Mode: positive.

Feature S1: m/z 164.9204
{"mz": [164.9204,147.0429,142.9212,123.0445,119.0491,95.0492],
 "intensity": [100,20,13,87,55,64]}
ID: Unknown. Observed at 509 s. CE 50.

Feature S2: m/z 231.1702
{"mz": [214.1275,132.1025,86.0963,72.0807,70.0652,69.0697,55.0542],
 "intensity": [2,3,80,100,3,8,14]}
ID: [M+H]+ of ValylIsoleucine (C11H22N2O3); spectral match. CCC(C)C(NC(=O)C(N)C(C)C)C(=O)O Regioisomers cannot be ruled out by MS2. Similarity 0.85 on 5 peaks. Observed at 509 s. CE 50.
Peak assignments: 55.0542 C4H7+ (loss of C7H16N2O3); 70.0652 C4H8N+ (loss of C7H15NO3); 72.0807 C4H10N+ (loss of C7H13NO3); 86.0963 C5H12N+ (loss of C6H11NO3); 132.1025 C6H14NO2+ (loss of C5H9NO)

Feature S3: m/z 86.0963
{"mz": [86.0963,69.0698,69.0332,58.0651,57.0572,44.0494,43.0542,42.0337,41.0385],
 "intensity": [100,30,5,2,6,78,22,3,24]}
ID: The ion is C5H12N+. May be an in-source fragment. Estimated probability 1.00. Observed at 509 s. CE 50.
Peak assignments: 41.0385 C3H5+ (loss of C2H7N); 42.0337 C2H4N+ (loss of C3H8); 43.0542 C3H7+ (loss of C2H5N); 44.0494 C2H6N+ (loss of C3H6); 69.0698 C5H9+ (loss of NH3); 86.0963 C5H12N+ precursor

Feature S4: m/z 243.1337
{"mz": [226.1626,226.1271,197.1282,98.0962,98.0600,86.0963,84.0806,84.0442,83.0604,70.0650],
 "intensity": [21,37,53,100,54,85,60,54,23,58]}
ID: Ion C11H19N2O4+, likely [M+H]+ of C11H18N2O4; structure open. Estimated probability 0.77. Observed at 509 s. CE 50.
Peak assignments: 70.0650 C4H8N+ (loss of C7H11NO4); 83.0604 C4H7N2+ (loss of C7H12O4); 84.0442 C4H6NO+ (loss of C7H13NO3); 84.0806 C5H10N+ (loss of C6H9NO4); 86.0963 C5H12N+ (loss of C6H7NO4); 98.0600 C5H8NO+ (loss of C6H11NO3); 98.0962 C6H12N+ (loss of C5H7NO4); 197.1282 C10H17N2O2+ (loss of CH2O2)

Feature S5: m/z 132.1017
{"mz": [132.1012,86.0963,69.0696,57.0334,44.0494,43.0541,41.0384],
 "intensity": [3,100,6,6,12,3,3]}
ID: Level 3: C6H13NO2 | [M+H]+ | Leucine or isomer | CC(C)CC(N)C(=O)O Alternative with the same formula: Norleucine (CCCCC(N)C(=O)O). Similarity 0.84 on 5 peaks. Observed at 509 s. CE 50.
Peak assignments: 41.0384 C3H5+ (loss of C3H9NO2); 43.0541 C3H7+ (loss of C3H7NO2); 44.0494 C2H6N+ (loss of C4H8O2); 69.0696 C5H9+ (loss of CH5NO2); 86.0963 C5H12N+ (loss of CH2O2); 132.1012 C6H14NO2+ precursor

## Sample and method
Instrument: Thermo Orbitrap Exploris 240
Run type: pooled QC
Run details: material: Bacterial cells
Study: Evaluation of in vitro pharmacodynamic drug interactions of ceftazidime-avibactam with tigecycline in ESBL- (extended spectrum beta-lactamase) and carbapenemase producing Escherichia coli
